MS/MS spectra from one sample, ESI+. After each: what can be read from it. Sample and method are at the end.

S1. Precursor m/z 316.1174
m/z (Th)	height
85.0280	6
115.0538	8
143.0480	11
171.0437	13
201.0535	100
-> The ion is C17H18NO5+. Class: Benzodioxoles.
Assigned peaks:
- m/z 85.0280 C4H5O2+
- m/z 115.0538 C9H7+
- m/z 143.0480 C10H7O+
- m/z 171.0437 C11H7O2+
- m/z 201.0535 C12H9O3+

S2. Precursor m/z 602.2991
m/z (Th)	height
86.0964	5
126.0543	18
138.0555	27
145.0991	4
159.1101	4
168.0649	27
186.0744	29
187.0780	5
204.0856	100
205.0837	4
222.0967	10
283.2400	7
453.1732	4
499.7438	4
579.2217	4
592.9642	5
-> Unassigned.

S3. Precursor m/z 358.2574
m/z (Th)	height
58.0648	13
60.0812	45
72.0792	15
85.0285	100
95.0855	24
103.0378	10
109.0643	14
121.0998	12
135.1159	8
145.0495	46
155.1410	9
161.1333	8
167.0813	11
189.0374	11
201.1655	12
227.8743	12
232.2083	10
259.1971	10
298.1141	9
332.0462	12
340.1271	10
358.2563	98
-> Fragments are those of a acylcarnitine. Mass fits CAR 12:1;O, C19H35NO5, as [M+H]+.
Assigned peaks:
- m/z 58.0648 C3H8N+
- m/z 60.0812 C3H10N+
- m/z 85.0285 C4H5O2+
- m/z 95.0855 C7H11+
- m/z 103.0378 C4H7O3+
- m/z 109.0643 C7H9O+
- m/z 121.0998 C9H13+
- m/z 135.1159 C10H15+
- m/z 145.0495 C6H9O4+
- m/z 161.1333 C12H17+
- m/z 358.2563 C19H36NO5+ (precursor)

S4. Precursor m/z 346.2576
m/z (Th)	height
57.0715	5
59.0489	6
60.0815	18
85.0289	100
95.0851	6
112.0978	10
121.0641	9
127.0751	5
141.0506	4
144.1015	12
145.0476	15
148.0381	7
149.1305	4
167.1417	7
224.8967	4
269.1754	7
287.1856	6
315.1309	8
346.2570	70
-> [M+H]+ of CAR 11:0;O, C18H35NO5 (rule-based lipid annotation). Only the carbons, unsaturation and extra oxygens of the chain are known.
Assigned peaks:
- m/z 59.0489 C3H7O+
- m/z 60.0815 C3H10N+
- m/z 85.0289 C4H5O2+
- m/z 95.0851 C7H11+
- m/z 121.0641 C8H9O+
- m/z 127.0751 C7H11O2+
- m/z 144.1015 C7H14NO2+
- m/z 167.1417 C11H19O+
- m/z 269.1754 C15H25O4+ (C3H11NO lost)
- m/z 287.1856 C15H27O5+ (C3H9N lost)
- m/z 346.2570 C18H36NO5+ (precursor)

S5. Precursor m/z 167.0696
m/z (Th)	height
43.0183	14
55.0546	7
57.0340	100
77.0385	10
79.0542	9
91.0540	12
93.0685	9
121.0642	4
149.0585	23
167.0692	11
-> The ion is C9H11O3+.
Assigned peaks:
- m/z 43.0183 C2H3O+
- m/z 55.0546 C4H7+
- m/z 57.0340 C3H5O+
- m/z 77.0385 C6H5+ (C3H6O3 lost)
- m/z 79.0542 C6H7+ (C3H4O3 lost)
- m/z 91.0540 C7H7+ (C2H4O3 lost)
- m/z 93.0685 C7H9+ (C2H2O3 lost)
- m/z 121.0642 C8H9O+ (CH2O2 lost)
- m/z 149.0585 C9H9O2+ (H2O lost)
- m/z 167.0692 C9H11O3+ (precursor)

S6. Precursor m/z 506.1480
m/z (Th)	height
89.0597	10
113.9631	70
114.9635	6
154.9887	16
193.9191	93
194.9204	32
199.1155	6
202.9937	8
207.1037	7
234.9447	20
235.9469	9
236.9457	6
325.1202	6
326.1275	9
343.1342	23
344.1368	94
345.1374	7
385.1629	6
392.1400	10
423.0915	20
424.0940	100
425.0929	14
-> Unknown.

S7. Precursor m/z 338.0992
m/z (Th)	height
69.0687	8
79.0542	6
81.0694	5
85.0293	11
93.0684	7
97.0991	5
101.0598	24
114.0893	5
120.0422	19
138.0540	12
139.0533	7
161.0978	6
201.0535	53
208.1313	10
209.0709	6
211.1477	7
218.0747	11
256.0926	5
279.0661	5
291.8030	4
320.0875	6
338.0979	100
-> The ion is C17H17NNaO5+. Another ion of the same compound would help confirm this.
Assigned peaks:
- m/z 69.0687 C5H9+
- m/z 79.0542 C6H7+
- m/z 81.0694 C6H9+
- m/z 85.0293 C4H5O2+
- m/z 101.0598 C5H9O2+
- m/z 120.0422 C5H7NNaO+
- m/z 138.0540 C7H8NO2+
- m/z 139.0533 C11H7+
- m/z 201.0535 C12H9O3+
- m/z 256.0926 C13H15NNaO3+ (C4H2O2 lost)
- m/z 279.0661 C17H11O4+ (H6NNaO lost)
- m/z 320.0875 C17H15NNaO4+ (H2O lost)
- m/z 338.0979 C17H17NNaO5+ (precursor)

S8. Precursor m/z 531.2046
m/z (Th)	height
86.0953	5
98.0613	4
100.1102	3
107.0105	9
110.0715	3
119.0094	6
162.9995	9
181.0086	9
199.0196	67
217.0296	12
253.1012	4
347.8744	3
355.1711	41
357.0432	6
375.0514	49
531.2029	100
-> Likely formula C22H36O13 ([M+Na]+, ion C22H36NaO13+).
Assigned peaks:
- m/z 107.0105 C4H4NaO2+
- m/z 119.0094 C5H4NaO2+
- m/z 162.9995 C6H4NaO4+
- m/z 199.0196 C6H8NaO6+
- m/z 253.1012 C20H13+
- m/z 355.1711 C16H28NaO7+
- m/z 357.0432 C12H14NaO11+
- m/z 375.0514 C12H16NaO12+
- m/z 531.2029 C22H36NaO13+ (precursor)

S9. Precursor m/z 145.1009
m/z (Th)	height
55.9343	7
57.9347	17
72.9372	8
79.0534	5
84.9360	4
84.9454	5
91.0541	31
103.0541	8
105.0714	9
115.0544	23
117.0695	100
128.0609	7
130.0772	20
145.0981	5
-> The ion is C11H13+.
Assigned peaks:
- m/z 79.0534 C6H7+ (C5H6 lost)
- m/z 91.0541 C7H7+ (C4H6 lost)
- m/z 103.0541 C8H7+ (C3H6 lost)
- m/z 115.0544 C9H7+ (C2H6 lost)
- m/z 117.0695 C9H9+ (C2H4 lost)
- m/z 130.0772 C10H10+•

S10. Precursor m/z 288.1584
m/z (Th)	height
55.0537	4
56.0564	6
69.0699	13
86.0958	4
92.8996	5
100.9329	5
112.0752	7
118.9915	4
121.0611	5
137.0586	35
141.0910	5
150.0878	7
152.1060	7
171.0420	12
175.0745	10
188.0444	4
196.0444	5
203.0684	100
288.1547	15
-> The ion is C17H22NO3+. Class: Phenols.
Assigned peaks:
- m/z 55.0537 C4H7+
- m/z 69.0699 C5H9+
- m/z 86.0958 C5H12N+
- m/z 112.0752 C6H10NO+
- m/z 137.0586 C8H9O2+
- m/z 141.0910 C8H13O2+
- m/z 152.1060 C9H14NO+
- m/z 175.0745 C11H11O2+
- m/z 203.0684 C12H11O3+ (C5H11N lost)

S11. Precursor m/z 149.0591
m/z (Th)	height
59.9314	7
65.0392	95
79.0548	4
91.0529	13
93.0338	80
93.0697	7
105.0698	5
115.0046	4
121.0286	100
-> The ion is C9H9O2+.
Assigned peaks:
- m/z 65.0392 C5H5+ (C4H4O2 lost)
- m/z 79.0548 C6H7+ (C3H2O2 lost)
- m/z 91.0529 C7H7+ (C2H2O2 lost)
- m/z 93.0338 C6H5O+ (C3H4O lost)
- m/z 93.0697 C7H9+ (C2O2 lost)
- m/z 105.0698 C8H9+ (CO2 lost)
- m/z 121.0286 C7H5O2+ (C2H4 lost)

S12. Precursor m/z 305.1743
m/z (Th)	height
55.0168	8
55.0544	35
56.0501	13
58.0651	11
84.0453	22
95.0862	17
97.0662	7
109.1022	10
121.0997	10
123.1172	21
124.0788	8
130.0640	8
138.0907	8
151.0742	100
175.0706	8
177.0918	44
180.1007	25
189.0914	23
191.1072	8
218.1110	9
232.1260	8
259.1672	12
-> The ion is C18H25O4+.
Assigned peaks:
- m/z 55.0168 C3H3O+
- m/z 55.0544 C4H7+
- m/z 95.0862 C7H11+
- m/z 109.1022 C8H13+
- m/z 121.0997 C9H13+
- m/z 123.1172 C9H15+
- m/z 151.0742 C9H11O2+
- m/z 177.0918 C11H13O2+
- m/z 189.0914 C12H13O2+
- m/z 191.1072 C12H15O2+
- m/z 259.1672 C17H23O2+ (CH2O2 lost)

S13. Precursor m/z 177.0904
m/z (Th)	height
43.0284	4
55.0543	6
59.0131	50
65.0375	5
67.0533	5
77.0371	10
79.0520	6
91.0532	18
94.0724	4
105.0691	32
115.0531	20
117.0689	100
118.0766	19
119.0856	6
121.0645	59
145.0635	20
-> The ion is C11H13O2+.
Assigned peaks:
- m/z 55.0543 C4H7+
- m/z 59.0131 C2H3O2+
- m/z 65.0375 C5H5+
- m/z 67.0533 C5H7+
- m/z 91.0532 C7H7+ (C4H6O2 lost)
- m/z 105.0691 C8H9+ (C3H4O2 lost)
- m/z 115.0531 C9H7+ (C2H6O2 lost)
- m/z 117.0689 C9H9+ (C2H4O2 lost)
- m/z 118.0766 C9H10+•
- m/z 119.0856 C9H11+ (C2H2O2 lost)
- m/z 121.0645 C8H9O+ (C3H4O lost)
- m/z 145.0635 C10H9O+ (CH4O lost)

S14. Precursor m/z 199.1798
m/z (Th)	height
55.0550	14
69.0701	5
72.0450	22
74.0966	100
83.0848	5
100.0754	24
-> Likely formula C11H22N2O ([M+H]+, ion C11H23N2O+). Class: Organic carbonic acids and derivatives.
Assigned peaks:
- m/z 55.0550 C4H7+
- m/z 69.0701 C5H9+
- m/z 72.0450 C3H6NO+
- m/z 74.0966 C4H12N+
- m/z 83.0848 C6H11+
- m/z 100.0754 C5H10NO+ (C6H13N lost)
Structure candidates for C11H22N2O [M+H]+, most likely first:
- 3-cyclohexyl-1,1-diethylurea, CCN(CC)C(=O)NC1CCCCC1 (0.20)
- other (0.80)

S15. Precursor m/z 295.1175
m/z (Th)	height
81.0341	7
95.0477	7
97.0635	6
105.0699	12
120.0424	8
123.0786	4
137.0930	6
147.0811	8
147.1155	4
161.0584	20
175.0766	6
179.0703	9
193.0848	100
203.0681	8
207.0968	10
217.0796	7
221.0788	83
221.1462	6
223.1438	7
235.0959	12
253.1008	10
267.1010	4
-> The ion is C15H19O6+.
Assigned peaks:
- m/z 81.0341 C5H5O+
- m/z 95.0477 C6H7O+
- m/z 97.0635 C6H9O+
- m/z 105.0699 C8H9+
- m/z 147.0811 C10H11O+
- m/z 147.1155 C11H15+
- m/z 161.0584 C10H9O2+
- m/z 179.0703 C10H11O3+
- m/z 193.0848 C11H13O3+
- m/z 221.0788 C12H13O4+ (C3H6O2 lost)
- m/z 235.0959 C13H15O4+ (C2H4O2 lost)

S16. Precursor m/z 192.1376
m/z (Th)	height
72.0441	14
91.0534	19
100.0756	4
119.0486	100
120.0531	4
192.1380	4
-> Best structure, with high confidence: DEET, CCN(CC)C(=O)c1cccc(C)c1 (C12H17NO, [M+H]+). Class: Benzene and substituted derivatives.
Assigned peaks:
- m/z 72.0441 C3H6NO+
- m/z 91.0534 C7H7+
- m/z 100.0756 C5H10NO+ (C7H8 lost)
- m/z 119.0486 C8H7O+ (C4H11N lost)
- m/z 192.1380 C12H18NO+ (precursor)
Structure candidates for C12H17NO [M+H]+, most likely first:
- DEET, CCN(CC)C(=O)c1cccc(C)c1 (0.91)
- other (0.09)

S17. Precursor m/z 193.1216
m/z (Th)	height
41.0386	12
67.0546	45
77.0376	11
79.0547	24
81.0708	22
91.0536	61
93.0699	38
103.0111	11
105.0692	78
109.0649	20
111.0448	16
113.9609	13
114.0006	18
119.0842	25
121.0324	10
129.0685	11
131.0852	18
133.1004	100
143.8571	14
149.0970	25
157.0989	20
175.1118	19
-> The ion is C12H17O2+.
Assigned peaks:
- m/z 41.0386 C3H5+
- m/z 67.0546 C5H7+
- m/z 77.0376 C6H5+
- m/z 79.0547 C6H7+
- m/z 81.0708 C6H9+
- m/z 91.0536 C7H7+
- m/z 93.0699 C7H9+
- m/z 105.0692 C8H9+ (C4H8O2 lost)
- m/z 109.0649 C7H9O+ (C5H8O lost)
- m/z 111.0448 C6H7O2+ (C6H10 lost)
- m/z 119.0842 C9H11+ (C3H6O2 lost)
- m/z 129.0685 C10H9+ (C2H8O2 lost)
- m/z 131.0852 C10H11+ (C2H6O2 lost)
- m/z 133.1004 C10H13+ (C2H4O2 lost)
- m/z 149.0970 C10H13O+ (C2H4O lost)
- m/z 175.1118 C12H15O+ (H2O lost)
Structure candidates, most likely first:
- Jasmonic acid, CCC=CCC1C(=O)CCC1CC(=O)O as [M+H-H2O]+ (0.25)
- 3a,4,5,5a,6,7,8,9b-octahydro-3H-benzo[g][1]benzofuran-2-one, O=C1CC2CCC3CCCC=C3C2O1 as [M+H]+ (0.08)
- other (0.67)

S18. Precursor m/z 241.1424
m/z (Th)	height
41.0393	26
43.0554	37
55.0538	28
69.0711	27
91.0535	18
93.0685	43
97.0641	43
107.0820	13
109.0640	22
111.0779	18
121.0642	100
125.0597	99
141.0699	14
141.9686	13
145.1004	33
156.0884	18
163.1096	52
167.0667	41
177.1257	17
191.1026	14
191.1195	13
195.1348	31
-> Likely formula C13H20O4 ([M+H]+, ion C13H21O4+).
Assigned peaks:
- m/z 41.0393 C3H5+
- m/z 43.0554 C3H7+
- m/z 55.0538 C4H7+
- m/z 91.0535 C7H7+
- m/z 93.0685 C7H9+
- m/z 97.0641 C6H9O+
- m/z 109.0640 C7H9O+
- m/z 121.0642 C8H9O+
- m/z 125.0597 C7H9O2+
- m/z 141.0699 C11H9+
- m/z 145.1004 C11H13+ (C2H8O4 lost)
- m/z 177.1257 C12H17O+ (CH2O2 + H2O lost)

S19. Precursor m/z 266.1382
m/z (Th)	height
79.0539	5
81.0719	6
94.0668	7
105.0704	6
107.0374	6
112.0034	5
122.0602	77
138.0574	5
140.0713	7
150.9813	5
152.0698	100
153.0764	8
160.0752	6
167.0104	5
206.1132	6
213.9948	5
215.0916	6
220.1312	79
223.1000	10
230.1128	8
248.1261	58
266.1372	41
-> The ion is C14H20NO4+.
Assigned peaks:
- m/z 79.0539 C6H7+
- m/z 105.0704 C8H9+
- m/z 112.0034 C4H2NO3+
- m/z 122.0602 C7H8NO+
- m/z 140.0713 C7H10NO2+
- m/z 152.0698 C8H10NO2+
- m/z 160.0752 C10H10NO+
- m/z 220.1312 C13H18NO2+ (CH2O2 lost)
- m/z 248.1261 C14H18NO3+ (H2O lost)
- m/z 266.1372 C14H20NO4+ (precursor)

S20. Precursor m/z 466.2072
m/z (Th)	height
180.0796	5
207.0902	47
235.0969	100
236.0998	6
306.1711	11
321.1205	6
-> Likely formula C24H27N5O5 ([M+H]+, ion C24H28N5O5+). Class: Carboxylic acids and derivatives.
Assigned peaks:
- m/z 180.0796 C13H10N+
- m/z 207.0902 C14H11N2+
Structure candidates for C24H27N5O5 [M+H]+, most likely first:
- CC(C)C(C(=O)O)N(Cc1ccc(-c2ccccc2-c2nn[nH]n2)cc1)C(=O)CCCC(=O)O (in silico) (0.22)
- other (0.78)

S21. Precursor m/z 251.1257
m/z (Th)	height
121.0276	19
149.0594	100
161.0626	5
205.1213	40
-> Likely formula C14H18O4 ([M+H]+, ion C14H19O4+). Class: Organooxygen compounds.
Assigned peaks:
- m/z 121.0276 C7H5O2+
- m/z 149.0594 C9H9O2+
- m/z 205.1213 C13H17O2+ (CH2O2 lost)

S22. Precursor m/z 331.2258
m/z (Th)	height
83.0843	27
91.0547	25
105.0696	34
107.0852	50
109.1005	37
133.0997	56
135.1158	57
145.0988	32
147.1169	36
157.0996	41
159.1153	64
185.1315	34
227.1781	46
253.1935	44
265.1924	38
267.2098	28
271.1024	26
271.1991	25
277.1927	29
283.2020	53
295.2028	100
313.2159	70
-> The ion is C21H31O3+.
Assigned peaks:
- m/z 83.0843 C6H11+
- m/z 91.0547 C7H7+
- m/z 105.0696 C8H9+
- m/z 107.0852 C8H11+
- m/z 109.1005 C8H13+
- m/z 133.0997 C10H13+
- m/z 135.1158 C10H15+
- m/z 147.1169 C11H15+
- m/z 157.0996 C12H13+
- m/z 159.1153 C12H15+
- m/z 185.1315 C14H17+
- m/z 227.1781 C17H23+
- m/z 253.1935 C19H25+ (C2H6O3 lost)
- m/z 265.1924 C20H25+ (CH6O3 lost)
- m/z 267.2098 C20H27+ (CH2O2 + H2O lost)
- m/z 277.1927 C21H25+ (3 H2O lost)
- m/z 295.2028 C21H27O+ (2 H2O lost)
- m/z 313.2159 C21H29O2+ (H2O lost)

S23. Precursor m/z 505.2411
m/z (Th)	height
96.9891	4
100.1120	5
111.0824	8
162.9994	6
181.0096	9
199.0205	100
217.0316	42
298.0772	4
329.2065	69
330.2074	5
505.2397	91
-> Likely formula C25H38O9 ([M+Na]+, ion C25H38NaO9+).
Assigned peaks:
- m/z 96.9891 C2H2NaO3+
- m/z 162.9994 C6H4NaO4+
- m/z 181.0096 C6H6NaO5+
- m/z 199.0205 C6H8NaO6+
- m/z 217.0316 C6H10NaO7+
- m/z 329.2065 C19H30NaO3+
- m/z 505.2397 C25H38NaO9+ (precursor)
Structure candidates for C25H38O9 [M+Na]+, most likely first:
- 11-beta-hydroxyandrosterone-3-glucuronide, CC12CC(O)C3C(CCC4CC(OC5OC(C(=O)O)C(O)C(O)C5O)CCC43C)C1CCC2=O (0.16)
- other (0.84)

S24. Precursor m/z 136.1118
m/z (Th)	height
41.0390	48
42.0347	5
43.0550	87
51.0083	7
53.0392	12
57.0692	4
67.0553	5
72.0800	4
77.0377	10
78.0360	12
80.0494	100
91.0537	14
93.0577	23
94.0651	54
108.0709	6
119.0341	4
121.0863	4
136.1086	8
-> The ion is C9H14N+.
Assigned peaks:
- m/z 41.0390 C3H5+ (C6H9N lost)
- m/z 42.0347 C2H4N+ (C7H10 lost)
- m/z 43.0550 C3H7+ (C6H7N lost)
- m/z 53.0392 C4H5+ (C5H9N lost)
- m/z 57.0692 C4H9+ (C5H5N lost)
- m/z 67.0553 C5H7+ (C4H7N lost)
- m/z 72.0800 C4H10N+ (C5H4 lost)
- m/z 77.0377 C6H5+ (C3H9N lost)
- m/z 80.0494 C5H6N+ (C4H8 lost)
- m/z 91.0537 C7H7+ (C2H7N lost)
- m/z 93.0577 C6H7N+•
- m/z 94.0651 C6H8N+ (C3H6 lost)

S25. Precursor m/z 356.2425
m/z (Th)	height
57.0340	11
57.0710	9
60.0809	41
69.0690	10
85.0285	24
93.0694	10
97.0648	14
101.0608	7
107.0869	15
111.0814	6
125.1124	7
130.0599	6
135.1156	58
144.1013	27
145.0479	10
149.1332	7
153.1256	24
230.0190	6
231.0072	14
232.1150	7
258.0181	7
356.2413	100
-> Level 3: CAR 12:2;O | C19H33NO5 | [M+H]+. The places of the oxygens and of any double bond are not determined.
Assigned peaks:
- m/z 57.0340 C3H5O+
- m/z 57.0710 C4H9+
- m/z 60.0809 C3H10N+
- m/z 69.0690 C5H9+
- m/z 85.0285 C4H5O2+
- m/z 93.0694 C7H9+
- m/z 97.0648 C6H9O+
- m/z 111.0814 C7H11O+
- m/z 135.1156 C10H15+
- m/z 144.1013 C7H14NO2+
- m/z 149.1332 C11H17+
- m/z 356.2413 C19H34NO5+ (precursor)

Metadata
Sample origin: Homo sapiens
Instrument: 6545 Q-TOF LC/MS
Study design: The study tests how chromatographic conditions affect compound identification in untargeted metabolomics of human samples. HILIC and reversed-phase LC were compared while varying injection volume, sample dilution, gradient length and iterative acquisition.
Project: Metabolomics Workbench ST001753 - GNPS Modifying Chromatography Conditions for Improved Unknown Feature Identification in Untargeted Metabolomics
